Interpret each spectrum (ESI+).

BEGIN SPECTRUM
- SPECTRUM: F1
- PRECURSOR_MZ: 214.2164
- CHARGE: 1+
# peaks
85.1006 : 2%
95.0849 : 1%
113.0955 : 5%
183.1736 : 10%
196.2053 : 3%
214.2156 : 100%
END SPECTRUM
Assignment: Likely formula C13H27NO ([M+H]+, ion C13H28NO+). Confidence 0.98. Retention time: 335 s.
Annotated peaks: 214.2156 = precursor | 196.2053 = C13H26N+ | 183.1736 = C12H23O+ | 113.0955 = C7H13O+ | 95.0849 = C7H11+ | 85.1006 = C6H13+
Structure candidates for C13H27NO [M+H]+, most likely first: 11% CCCCCCC(=O)CCCCCNC (in silico) | 89% not listed

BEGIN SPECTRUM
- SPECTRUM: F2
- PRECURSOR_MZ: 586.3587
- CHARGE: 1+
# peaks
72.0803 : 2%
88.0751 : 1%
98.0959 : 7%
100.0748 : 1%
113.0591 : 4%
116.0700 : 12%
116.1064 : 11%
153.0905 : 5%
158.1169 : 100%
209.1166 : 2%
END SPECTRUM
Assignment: Ion formula C30H52NO10+; adduct and structure open. Likely class: Organooxygen compounds. Confidence 0.99. Retention time: 335 s.
Annotated peaks: 158.1169 = C8H16NO2+ | 153.0905 = C9H13O2+ | 116.1064 = C6H14NO+ | 116.0700 = C5H10NO2+ | 113.0591 = C6H9O2+ | 98.0959 = C6H12N+

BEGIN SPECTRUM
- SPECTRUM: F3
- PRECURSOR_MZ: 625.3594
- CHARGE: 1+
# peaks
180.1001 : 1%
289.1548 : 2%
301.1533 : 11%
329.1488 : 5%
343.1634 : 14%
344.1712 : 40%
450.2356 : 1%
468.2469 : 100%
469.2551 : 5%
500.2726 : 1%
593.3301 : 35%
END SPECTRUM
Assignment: Likely formula C34H48N4O7 ([M+H]+, ion C34H49N4O7+). Likely class: Tetrapyrroles and derivatives. Confidence 0.97. Retention time: 335 s.
Annotated peaks: 593.3301 = C33H45N4O6+ | 468.2469 = C26H34N3O5+ | 344.1712 = C19H24N2O4+• | 343.1634 = C19H23N2O4+ | 329.1488 = C18H21N2O4+ | 301.1533 = C17H21N2O3+

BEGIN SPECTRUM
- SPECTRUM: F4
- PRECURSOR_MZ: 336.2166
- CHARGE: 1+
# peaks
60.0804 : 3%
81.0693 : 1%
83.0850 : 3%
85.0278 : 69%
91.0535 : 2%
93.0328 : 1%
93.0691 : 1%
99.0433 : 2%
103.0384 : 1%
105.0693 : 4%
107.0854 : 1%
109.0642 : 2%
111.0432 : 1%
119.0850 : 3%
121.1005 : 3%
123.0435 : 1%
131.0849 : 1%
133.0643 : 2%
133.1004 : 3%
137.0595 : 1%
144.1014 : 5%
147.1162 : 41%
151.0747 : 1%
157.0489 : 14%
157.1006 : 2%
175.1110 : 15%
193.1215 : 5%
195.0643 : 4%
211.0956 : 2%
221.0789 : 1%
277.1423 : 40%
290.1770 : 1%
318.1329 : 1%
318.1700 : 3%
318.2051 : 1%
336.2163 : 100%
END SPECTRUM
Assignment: Ion formula C19H30NO4+; adduct and structure open. Confidence 1.00. Retention time: 340 s.
Annotated peaks: 336.2163 = precursor | 277.1423 = C16H21O4+ | 195.0643 = C10H11O4+ | 193.1215 = C12H17O2+ | 175.1110 = C12H15O+ | 157.0489 = C7H9O4+ | 147.1162 = C11H15+ | 144.1014 = C7H14NO2+ | 133.1004 = C10H13+ | 119.0850 = C9H11+ | 105.0693 = C8H9+ | 85.0278 = C4H5O2+ | 60.0804 = C3H10N+

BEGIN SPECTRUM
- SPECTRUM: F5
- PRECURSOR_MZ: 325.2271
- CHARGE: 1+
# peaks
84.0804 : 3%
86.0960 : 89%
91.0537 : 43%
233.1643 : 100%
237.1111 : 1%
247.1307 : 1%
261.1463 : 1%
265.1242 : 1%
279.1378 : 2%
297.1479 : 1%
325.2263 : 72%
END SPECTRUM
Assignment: Ion formula C21H29N2O+; adduct and structure open. Confidence 1.00. Retention time: 340 s.
Annotated peaks: 325.2263 = precursor | 233.1643 = C14H21N2O+ | 91.0537 = C7H7+ | 86.0960 = C5H12N+

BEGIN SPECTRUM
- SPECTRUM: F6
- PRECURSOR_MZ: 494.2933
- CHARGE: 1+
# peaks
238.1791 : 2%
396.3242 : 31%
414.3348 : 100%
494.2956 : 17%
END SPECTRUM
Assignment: Ion formula C27H44NO5S+; adduct and structure open. Confidence 0.93. Retention time: 344 s.
Annotated peaks: 494.2956 = precursor | 414.3348 = C27H44NO2+ | 396.3242 = C27H42NO+

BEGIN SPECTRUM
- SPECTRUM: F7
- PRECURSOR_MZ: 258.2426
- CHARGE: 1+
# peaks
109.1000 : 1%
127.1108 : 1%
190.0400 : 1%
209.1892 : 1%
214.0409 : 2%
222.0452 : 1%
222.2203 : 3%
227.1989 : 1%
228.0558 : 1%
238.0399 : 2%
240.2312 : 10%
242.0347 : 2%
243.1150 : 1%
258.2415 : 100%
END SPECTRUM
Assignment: Ion formula C15H32NO2+; adduct and structure open. Confidence 0.98. Retention time: 349 s.
Annotated peaks: 258.2415 = precursor | 240.2312 = C15H30NO+ | 227.1989 = C14H27O2+ | 222.2203 = C15H28N+ | 209.1892 = C14H25O+ | 127.1108 = C8H15O+ | 109.1000 = C8H13+

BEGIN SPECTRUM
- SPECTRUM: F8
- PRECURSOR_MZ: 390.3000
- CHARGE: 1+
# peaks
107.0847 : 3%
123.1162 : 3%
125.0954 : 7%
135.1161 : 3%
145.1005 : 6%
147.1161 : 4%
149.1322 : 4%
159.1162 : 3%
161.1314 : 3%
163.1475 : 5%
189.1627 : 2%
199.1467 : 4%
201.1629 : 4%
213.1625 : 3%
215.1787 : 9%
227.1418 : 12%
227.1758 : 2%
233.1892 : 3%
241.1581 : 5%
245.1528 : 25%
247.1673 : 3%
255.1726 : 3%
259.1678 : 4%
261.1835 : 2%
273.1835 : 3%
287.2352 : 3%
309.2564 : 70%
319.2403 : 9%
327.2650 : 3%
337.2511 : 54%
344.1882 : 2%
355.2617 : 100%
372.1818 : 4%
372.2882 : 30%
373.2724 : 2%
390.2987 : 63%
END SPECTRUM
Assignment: Ion formula C24H40NO3+; adduct and structure open. Likely class: Steroids and steroid derivatives. Confidence 0.98. Retention time: 365 s.
Annotated peaks: 390.2987 = precursor | 372.2882 = C24H38NO2+ | 355.2617 = C24H35O2+ | 337.2511 = C24H33O+ | 319.2403 = C24H31+ | 309.2564 = C23H33+ | 245.1528 = C16H21O2+ | 215.1787 = C16H23+ | 163.1475 = C12H19+ | 149.1322 = C11H17+ | 147.1161 = C11H15+ | 145.1005 = C11H13+ | 125.0954 = C8H13O+

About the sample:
Source given for the study: environmental samples
Mass spectrometer: LTQ Orbitrap Elite
Material: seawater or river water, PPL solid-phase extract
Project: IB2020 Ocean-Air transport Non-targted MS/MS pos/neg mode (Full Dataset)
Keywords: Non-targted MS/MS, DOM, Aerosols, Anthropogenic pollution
